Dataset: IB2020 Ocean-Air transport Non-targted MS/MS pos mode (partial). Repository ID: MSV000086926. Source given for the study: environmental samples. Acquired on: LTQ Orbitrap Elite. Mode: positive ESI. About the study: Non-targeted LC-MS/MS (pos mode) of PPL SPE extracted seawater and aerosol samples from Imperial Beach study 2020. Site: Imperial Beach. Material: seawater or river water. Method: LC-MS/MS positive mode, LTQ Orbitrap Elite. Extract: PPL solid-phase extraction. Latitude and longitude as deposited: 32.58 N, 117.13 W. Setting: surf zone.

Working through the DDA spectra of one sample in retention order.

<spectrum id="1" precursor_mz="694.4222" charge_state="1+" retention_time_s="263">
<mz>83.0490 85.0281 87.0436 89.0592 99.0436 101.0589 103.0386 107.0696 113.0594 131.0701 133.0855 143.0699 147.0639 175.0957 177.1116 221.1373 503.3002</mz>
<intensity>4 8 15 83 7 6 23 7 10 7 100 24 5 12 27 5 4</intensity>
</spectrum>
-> C30H64NO16+; most likely C30H60O16 as [M+NH4]+. No structure assigned.
Structure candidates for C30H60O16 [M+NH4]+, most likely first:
  CCOC(=O)COCCOCCOCCOCCOCCOCCOCCOCCOCCOCCOCCOCCOCCO (in silico), p=11%
  COCCOCCOCCOCCOCCOCCOCCOCCOCCOCCOCCOCCOCCOCC(=O)OC, p=4%
  none of these, p=85%
Peak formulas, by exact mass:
  m/z 85.0281 C4H5O2+
  m/z 87.0436 C4H7O2+
  m/z 89.0592 C4H9O2+
  m/z 99.0436 C5H7O2+
  m/z 101.0589 C5H9O2+
  m/z 103.0386 C4H7O3+
  m/z 107.0696 C4H11O3+
  m/z 113.0594 C6H9O2+
  m/z 131.0701 C6H11O3+
  m/z 143.0699 C7H11O3+
  m/z 147.0639 C6H11O4+
  m/z 175.0957 C8H15O4+
  m/z 177.1116 C8H17O4+
  m/z 221.1373 C10H21O5+

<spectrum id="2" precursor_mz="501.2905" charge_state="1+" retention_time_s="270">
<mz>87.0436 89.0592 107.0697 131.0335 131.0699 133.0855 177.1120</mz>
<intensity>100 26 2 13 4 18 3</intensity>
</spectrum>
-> The ion is C22H45O12+.
Peak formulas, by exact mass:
  m/z 87.0436 C4H7O2+
  m/z 89.0592 C4H9O2+
  m/z 131.0335 C5H7O4+

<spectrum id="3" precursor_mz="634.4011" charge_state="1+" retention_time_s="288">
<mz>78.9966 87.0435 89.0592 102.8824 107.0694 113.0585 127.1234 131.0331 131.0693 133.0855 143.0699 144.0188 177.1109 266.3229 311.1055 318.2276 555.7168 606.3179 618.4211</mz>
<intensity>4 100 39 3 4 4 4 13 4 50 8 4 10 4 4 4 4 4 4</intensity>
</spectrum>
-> C28H60NO14+; most likely C28H56O14 as [M+NH4]+. No structure assigned. Class: Carboxylic acids and derivatives.
Structure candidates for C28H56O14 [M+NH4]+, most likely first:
  CCOCCOCCOCCOCCOCCOCCOCCOCCOCCOCCOCCOCCOC(C)=O, p=34%
  CC(C)(C)OC(=O)COCCOCCOCCOCCOCCOCCOCCOCCOCCOCCOCCO, p=32%
  none of these, p=34%
Peak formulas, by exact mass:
  m/z 87.0435 C4H7O2+
  m/z 89.0592 C4H9O2+
  m/z 107.0694 C4H11O3+
  m/z 131.0331 C5H7O4+
  m/z 131.0693 C6H11O3+
  m/z 143.0699 C7H11O3+
  m/z 177.1109 C8H17O4+

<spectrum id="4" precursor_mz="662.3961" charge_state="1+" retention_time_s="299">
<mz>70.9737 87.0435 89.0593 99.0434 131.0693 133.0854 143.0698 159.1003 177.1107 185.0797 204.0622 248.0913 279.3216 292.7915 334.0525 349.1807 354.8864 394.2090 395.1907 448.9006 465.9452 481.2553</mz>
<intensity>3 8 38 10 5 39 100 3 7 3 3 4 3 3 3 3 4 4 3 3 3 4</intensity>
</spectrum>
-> C29H60NO15+; most likely C29H56O15 as [M+NH4]+. No structure assigned.
Structure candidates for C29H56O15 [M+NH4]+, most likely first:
  C=CC(=O)OCCOCCOCCOCCOCCOCCOCCOCCOCCOCCOCCOCCOCCO, p=19%
  CC(=O)CCC(=O)OCCOCCOCCOCCOCCOCCOCCOCCOCCOCCOCCOCCO (in silico), p=10%
  none of these, p=71%
Peak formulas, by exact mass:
  m/z 87.0435 C4H7O2+
  m/z 89.0593 C4H9O2+
  m/z 99.0434 C5H7O2+
  m/z 131.0693 C6H11O3+
  m/z 143.0698 C7H11O3+
  m/z 177.1107 C8H17O4+

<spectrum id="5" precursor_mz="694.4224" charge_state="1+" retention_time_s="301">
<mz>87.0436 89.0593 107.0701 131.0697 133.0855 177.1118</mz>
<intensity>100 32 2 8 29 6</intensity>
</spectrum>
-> C30H64NO16+; most likely C30H60O16 as [M+NH4]+. No structure assigned. Class: Organooxygen compounds.
Structure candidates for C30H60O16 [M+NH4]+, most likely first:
  CC(=O)OCCOCCOCCOCCOCCOCCOCCOCCOCCOCCOCCOCCOCCOCCO (in silico), p=18%
  none of these, p=82%
Peak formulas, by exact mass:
  m/z 87.0436 C4H7O2+
  m/z 89.0593 C4H9O2+
  m/z 131.0697 C6H11O3+
  m/z 177.1118 C8H17O4+

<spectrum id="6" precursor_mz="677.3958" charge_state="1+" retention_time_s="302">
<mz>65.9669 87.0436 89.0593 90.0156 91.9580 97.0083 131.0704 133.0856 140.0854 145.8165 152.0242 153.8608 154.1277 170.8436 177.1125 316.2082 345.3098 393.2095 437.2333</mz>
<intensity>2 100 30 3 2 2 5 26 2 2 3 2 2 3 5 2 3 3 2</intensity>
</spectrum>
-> The ion is C30H61O16+. This ion alone may not settle the call.
Peak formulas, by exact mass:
  m/z 87.0436 C4H7O2+
  m/z 89.0593 C4H9O2+
  m/z 131.0704 C6H11O3+

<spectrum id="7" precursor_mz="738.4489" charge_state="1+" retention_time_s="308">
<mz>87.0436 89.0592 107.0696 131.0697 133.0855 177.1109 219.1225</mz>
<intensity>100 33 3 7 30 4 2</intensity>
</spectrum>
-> C32H68NO17+; most likely C32H64O17 as [M+NH4]+. No structure assigned. Class: Organooxygen compounds.
Structure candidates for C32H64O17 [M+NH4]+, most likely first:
  CC(=O)OCCOCCOCCOCCOCCOCCOCCOCCOCCOCCOCCOCCOCCOCCOCCO, p=44%
  none of these, p=56%
Peak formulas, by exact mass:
  m/z 87.0436 C4H7O2+
  m/z 89.0592 C4H9O2+
  m/z 131.0697 C6H11O3+
  m/z 177.1109 C8H17O4+

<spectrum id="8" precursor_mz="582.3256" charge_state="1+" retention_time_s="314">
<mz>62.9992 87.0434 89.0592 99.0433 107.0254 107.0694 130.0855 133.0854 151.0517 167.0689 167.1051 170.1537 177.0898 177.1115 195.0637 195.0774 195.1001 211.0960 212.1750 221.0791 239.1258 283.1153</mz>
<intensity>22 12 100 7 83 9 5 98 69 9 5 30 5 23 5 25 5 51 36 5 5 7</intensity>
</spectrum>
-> The ion is C24H53ClNO12+. Class: Organooxygen compounds.
Peak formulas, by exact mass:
  m/z 62.9992 C2H4Cl+
  m/z 87.0434 C4H7O2+
  m/z 89.0592 C4H9O2+
  m/z 99.0433 C5H7O2+
  m/z 107.0254 C4H8ClO+
  m/z 107.0694 C4H11O3+
  m/z 151.0517 C6H12ClO2+
  m/z 167.0689 C9H11O3+
  m/z 167.1051 C10H15O2+
  m/z 170.1537 C10H20NO+
  m/z 177.0898 C11H13O2+
  m/z 177.1115 C8H17O4+
  m/z 195.0637 C10H11O4+
  m/z 195.0774 C8H16ClO3+
  m/z 195.1001 C11H15O3+
  m/z 211.0960 C11H15O4+
  m/z 221.0791 C12H13O4+
  m/z 239.1258 C13H19O4+

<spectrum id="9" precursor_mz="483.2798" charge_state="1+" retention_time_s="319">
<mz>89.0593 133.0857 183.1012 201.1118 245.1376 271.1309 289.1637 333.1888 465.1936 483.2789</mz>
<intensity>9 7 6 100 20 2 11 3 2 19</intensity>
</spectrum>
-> C22H43O11+; most likely C22H42O11 as [M+H]+. No structure assigned.
Peak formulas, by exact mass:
  m/z 89.0593 C4H9O2+
  m/z 183.1012 C10H15O3+
  m/z 201.1118 C10H17O4+
  m/z 245.1376 C12H21O5+
  m/z 289.1637 C14H25O6+
  m/z 483.2789 C22H43O11+ precursor

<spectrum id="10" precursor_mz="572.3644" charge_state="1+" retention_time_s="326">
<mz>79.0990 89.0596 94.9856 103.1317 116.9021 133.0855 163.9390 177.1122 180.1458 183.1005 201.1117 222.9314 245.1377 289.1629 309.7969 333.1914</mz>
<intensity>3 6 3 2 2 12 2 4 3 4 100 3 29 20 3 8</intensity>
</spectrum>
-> C26H54NO12+; most likely C26H50O12 as [M+NH4]+. No structure assigned.
Peak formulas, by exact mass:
  m/z 89.0596 C4H9O2+
  m/z 177.1122 C8H17O4+
  m/z 201.1117 C10H17O4+
  m/z 245.1377 C12H21O5+
  m/z 289.1629 C14H25O6+

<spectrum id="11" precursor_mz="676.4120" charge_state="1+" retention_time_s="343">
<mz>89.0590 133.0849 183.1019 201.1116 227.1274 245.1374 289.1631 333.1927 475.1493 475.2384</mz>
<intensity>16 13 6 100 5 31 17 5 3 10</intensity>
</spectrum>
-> C30H62NO15+; most likely C30H58O15 as [M+NH4]+. No structure assigned.
Structure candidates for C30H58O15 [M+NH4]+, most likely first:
  O=C(O)CCCCCCC(=O)OCCOCCOCCOCCOCCOCCOCCOCCOCCOCCOCCO (in silico), p=7%
  O=C(CCCCCCC(=O)OCCOCCOCCOCCOCCOCCO)OCCOCCOCCOCCOCCO (in silico), p=4%
  none of these, p=89%
Peak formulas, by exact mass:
  m/z 89.0590 C4H9O2+
  m/z 201.1116 C10H17O4+
  m/z 227.1274 C12H19O4+
  m/z 245.1374 C12H21O5+
  m/z 289.1631 C14H25O6+

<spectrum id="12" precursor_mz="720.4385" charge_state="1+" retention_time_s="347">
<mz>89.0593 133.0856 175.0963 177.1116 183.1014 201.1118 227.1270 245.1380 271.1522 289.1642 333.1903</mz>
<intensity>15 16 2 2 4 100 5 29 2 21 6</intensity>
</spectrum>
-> C32H66NO16+; most likely C32H62O16 as [M+NH4]+. No structure assigned.
Structure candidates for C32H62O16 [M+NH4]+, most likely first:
  O=C(CCCCCCC(=O)OCCOCCOCCOCCOCCOCCO)OCCOCCOCCOCCOCCOCCO (in silico), p=8%
  O=C(O)CCCCCCC(=O)OCCOCCOCCOCCOCCOCCOCCOCCOCCOCCOCCOCCO (in silico), p=8%
  none of these, p=84%
Peak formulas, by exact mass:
  m/z 89.0593 C4H9O2+
  m/z 183.1014 C10H15O3+
  m/z 201.1118 C10H17O4+
  m/z 227.1270 C12H19O4+
  m/z 245.1380 C12H21O5+
  m/z 289.1642 C14H25O6+
  m/z 333.1903 C16H29O7+

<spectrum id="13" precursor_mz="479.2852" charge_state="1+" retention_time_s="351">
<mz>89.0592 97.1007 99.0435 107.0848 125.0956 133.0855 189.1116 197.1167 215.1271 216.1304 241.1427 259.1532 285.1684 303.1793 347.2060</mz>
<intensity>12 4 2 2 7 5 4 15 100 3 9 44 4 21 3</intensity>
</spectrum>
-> C23H43O10+; most likely C23H42O10 as [M+H]+. No structure assigned.
Structure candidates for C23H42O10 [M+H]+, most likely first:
  O=C1CCCCCCCC(=O)OCCOCCOCCOCCOCCOCCOCCO1 (in silico), p=22%
  none of these, p=78%
Peak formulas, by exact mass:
  m/z 89.0592 C4H9O2+
  m/z 125.0956 C8H13O+
  m/z 189.1116 C9H17O4+
  m/z 197.1167 C11H17O3+
  m/z 215.1271 C11H19O4+
  m/z 241.1427 C13H21O4+
  m/z 259.1532 C13H23O5+
  m/z 285.1684 C15H25O5+
  m/z 303.1793 C15H27O6+

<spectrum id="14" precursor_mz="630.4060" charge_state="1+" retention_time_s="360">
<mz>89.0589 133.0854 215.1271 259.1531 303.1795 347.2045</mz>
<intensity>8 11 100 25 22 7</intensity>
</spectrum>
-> C29H60NO13+; most likely C29H56O13 as [M+NH4]+. No structure assigned.
Peak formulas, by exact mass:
  m/z 89.0589 C4H9O2+
  m/z 215.1271 C11H19O4+
  m/z 259.1531 C13H23O5+
  m/z 303.1795 C15H27O6+

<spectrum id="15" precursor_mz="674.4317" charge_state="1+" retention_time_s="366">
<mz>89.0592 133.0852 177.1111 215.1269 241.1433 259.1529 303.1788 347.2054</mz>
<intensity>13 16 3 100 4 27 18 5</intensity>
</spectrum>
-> C31H64NO14+; most likely C31H60O14 as [M+NH4]+. No structure assigned.
Peak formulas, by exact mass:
  m/z 89.0592 C4H9O2+
  m/z 215.1269 C11H19O4+
  m/z 241.1433 C13H21O4+
  m/z 259.1529 C13H23O5+
  m/z 303.1788 C15H27O6+
  m/z 347.2054 C17H31O7+

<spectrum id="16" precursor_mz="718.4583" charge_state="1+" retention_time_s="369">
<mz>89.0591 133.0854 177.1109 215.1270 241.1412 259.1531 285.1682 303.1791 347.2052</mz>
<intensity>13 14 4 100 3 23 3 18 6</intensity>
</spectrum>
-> C33H68NO15+; most likely C33H64O15 as [M+NH4]+. No structure assigned.
Peak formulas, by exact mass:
  m/z 89.0591 C4H9O2+
  m/z 215.1270 C11H19O4+
  m/z 259.1531 C13H23O5+
  m/z 303.1791 C15H27O6+
  m/z 347.2052 C17H31O7+

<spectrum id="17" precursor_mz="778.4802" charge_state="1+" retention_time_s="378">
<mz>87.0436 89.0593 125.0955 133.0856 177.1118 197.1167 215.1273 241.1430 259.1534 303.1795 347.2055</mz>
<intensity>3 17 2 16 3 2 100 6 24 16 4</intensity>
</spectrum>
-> C35H72NO17+; most likely C35H68O17 as [M+NH4]+. No structure assigned.
Structure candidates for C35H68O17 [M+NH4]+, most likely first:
  O=C(O)CCCCCCCC(=O)OCCOCCOCCOCCOCCOCCOCCOCCOCCOCCOCCOCCOCCO (in silico), p=22%
  none of these, p=78%
Peak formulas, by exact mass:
  m/z 89.0593 C4H9O2+
  m/z 215.1273 C11H19O4+
  m/z 241.1430 C13H21O4+
  m/z 259.1534 C13H23O5+
  m/z 303.1795 C15H27O6+
  m/z 347.2055 C17H31O7+

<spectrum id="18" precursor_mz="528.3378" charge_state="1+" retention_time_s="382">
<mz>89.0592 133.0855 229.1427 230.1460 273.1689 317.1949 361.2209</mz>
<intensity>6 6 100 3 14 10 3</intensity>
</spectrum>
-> C24H50NO11+; most likely C24H46O11 as [M+NH4]+. No structure assigned.
Peak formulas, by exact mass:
  m/z 89.0592 C4H9O2+
  m/z 229.1427 C12H21O4+
  m/z 273.1689 C14H25O5+

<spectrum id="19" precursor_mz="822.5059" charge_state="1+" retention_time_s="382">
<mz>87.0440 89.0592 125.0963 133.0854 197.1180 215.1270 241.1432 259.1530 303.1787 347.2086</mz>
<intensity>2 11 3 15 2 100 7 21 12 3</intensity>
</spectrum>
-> C37H76NO18+; most likely C37H72O18 as [M+NH4]+. No structure assigned.
Structure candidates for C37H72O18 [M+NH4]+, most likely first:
  O=C(O)CCCCCCCC(=O)OCCOCCOCCOCCOCCOCCOCCOCCOCCOCCOCCOCCOCCOCCO (in silico), p=17%
  none of these, p=83%
Peak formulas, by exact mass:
  m/z 89.0592 C4H9O2+
  m/z 215.1270 C11H19O4+
  m/z 241.1432 C13H21O4+
  m/z 259.1530 C13H23O5+
  m/z 303.1787 C15H27O6+

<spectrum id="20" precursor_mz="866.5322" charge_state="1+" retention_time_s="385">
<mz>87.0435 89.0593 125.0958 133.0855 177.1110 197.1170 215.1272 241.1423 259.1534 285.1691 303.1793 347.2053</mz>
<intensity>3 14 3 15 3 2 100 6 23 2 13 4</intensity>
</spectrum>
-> C39H80NO19+; most likely C39H76O19 as [M+NH4]+. No structure assigned.
Structure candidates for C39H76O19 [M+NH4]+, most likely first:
  O=C(O)CCCCCCCC(=O)OCCOCCOCCOCCOCCOCCOCCOCCOCCOCCOCCOCCOCCOCCOCCO (in silico), p=20%
  none of these, p=80%
Peak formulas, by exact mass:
  m/z 89.0593 C4H9O2+
  m/z 215.1272 C11H19O4+
  m/z 241.1423 C13H21O4+
  m/z 259.1534 C13H23O5+
  m/z 303.1793 C15H27O6+

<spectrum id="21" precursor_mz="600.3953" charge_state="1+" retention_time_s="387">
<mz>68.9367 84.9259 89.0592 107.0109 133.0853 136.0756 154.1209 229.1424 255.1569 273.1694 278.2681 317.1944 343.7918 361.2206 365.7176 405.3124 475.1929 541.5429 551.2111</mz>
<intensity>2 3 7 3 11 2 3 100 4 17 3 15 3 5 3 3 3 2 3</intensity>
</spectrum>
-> C28H58NO12+; most likely C28H54O12 as [M+NH4]+. No structure assigned. Class: Fatty Acyls.
Peak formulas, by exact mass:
  m/z 89.0592 C4H9O2+
  m/z 229.1424 C12H21O4+
  m/z 273.1694 C14H25O5+
  m/z 317.1944 C16H29O6+

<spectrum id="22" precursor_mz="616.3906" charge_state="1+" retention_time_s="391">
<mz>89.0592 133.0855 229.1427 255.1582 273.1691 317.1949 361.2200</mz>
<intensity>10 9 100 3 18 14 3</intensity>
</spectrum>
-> C28H58NO13+; most likely C28H54O13 as [M+NH4]+. No structure assigned.
Structure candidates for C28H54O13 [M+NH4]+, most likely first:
  O=C(CCCCCCCCC(=O)OCCOCCOCCOCCOCCO)OCCOCCOCCOCCO (in silico), p=9%
  O=C(O)CCCCCCCCC(=O)OCCOCCOCCOCCOCCOCCOCCOCCOCCO (in silico), p=7%
  none of these, p=84%
Peak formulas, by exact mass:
  m/z 89.0592 C4H9O2+
  m/z 229.1427 C12H21O4+
  m/z 273.1691 C14H25O5+
  m/z 317.1949 C16H29O6+

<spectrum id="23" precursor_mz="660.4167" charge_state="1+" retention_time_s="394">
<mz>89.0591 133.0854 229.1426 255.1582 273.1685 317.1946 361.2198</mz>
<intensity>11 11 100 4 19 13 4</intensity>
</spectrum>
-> C30H62NO14+; most likely C30H58O14 as [M+NH4]+. No structure assigned.
Structure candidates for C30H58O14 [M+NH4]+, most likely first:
  O=C(CCCCCCCCC(=O)OCCOCCOCCOCCOCCO)OCCOCCOCCOCCOCCO (in silico), p=11%
  O=C(O)CCCCCCCCC(=O)OCCOCCOCCOCCOCCOCCOCCOCCOCCOCCO (in silico), p=5%
  none of these, p=84%
Peak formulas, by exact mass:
  m/z 89.0591 C4H9O2+
  m/z 229.1426 C12H21O4+
  m/z 273.1685 C14H25O5+
  m/z 317.1946 C16H29O6+
  m/z 361.2198 C18H33O7+

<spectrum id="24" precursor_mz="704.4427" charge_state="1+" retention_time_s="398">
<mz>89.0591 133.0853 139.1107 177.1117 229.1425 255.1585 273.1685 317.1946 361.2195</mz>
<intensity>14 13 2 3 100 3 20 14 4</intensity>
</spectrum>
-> C32H66NO15+; most likely C32H62O15 as [M+NH4]+. No structure assigned.
Structure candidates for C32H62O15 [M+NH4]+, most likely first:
  O=C(O)CCCCCCCCC(=O)OCCOCCOCCOCCOCCOCCOCCOCCOCCOCCOCCO (in silico), p=12%
  O=C(CCCCCCCCC(=O)OCCOCCOCCOCCOCCOCCO)OCCOCCOCCOCCOCCO (in silico), p=4%
  none of these, p=84%
Peak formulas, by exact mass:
  m/z 89.0591 C4H9O2+
  m/z 229.1425 C12H21O4+
  m/z 273.1685 C14H25O5+
  m/z 317.1946 C16H29O6+

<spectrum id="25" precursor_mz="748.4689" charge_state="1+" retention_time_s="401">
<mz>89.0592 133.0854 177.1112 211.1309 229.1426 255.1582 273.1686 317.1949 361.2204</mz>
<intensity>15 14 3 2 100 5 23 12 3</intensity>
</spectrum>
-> C34H70NO16+; most likely C34H66O16 as [M+NH4]+. No structure assigned.
Structure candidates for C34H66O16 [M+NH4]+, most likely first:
  O=C(O)CCCCCCCCC(=O)OCCOCCOCCOCCOCCOCCOCCOCCOCCOCCOCCOCCO (in silico), p=9%
  O=C(CCCCCCCCC(=O)OCCOCCOCCOCCOCCOCCO)OCCOCCOCCOCCOCCOCCO (in silico), p=7%
  none of these, p=84%
Peak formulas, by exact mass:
  m/z 89.0592 C4H9O2+
  m/z 229.1426 C12H21O4+
  m/z 255.1582 C14H23O4+
  m/z 273.1686 C14H25O5+
  m/z 317.1949 C16H29O6+
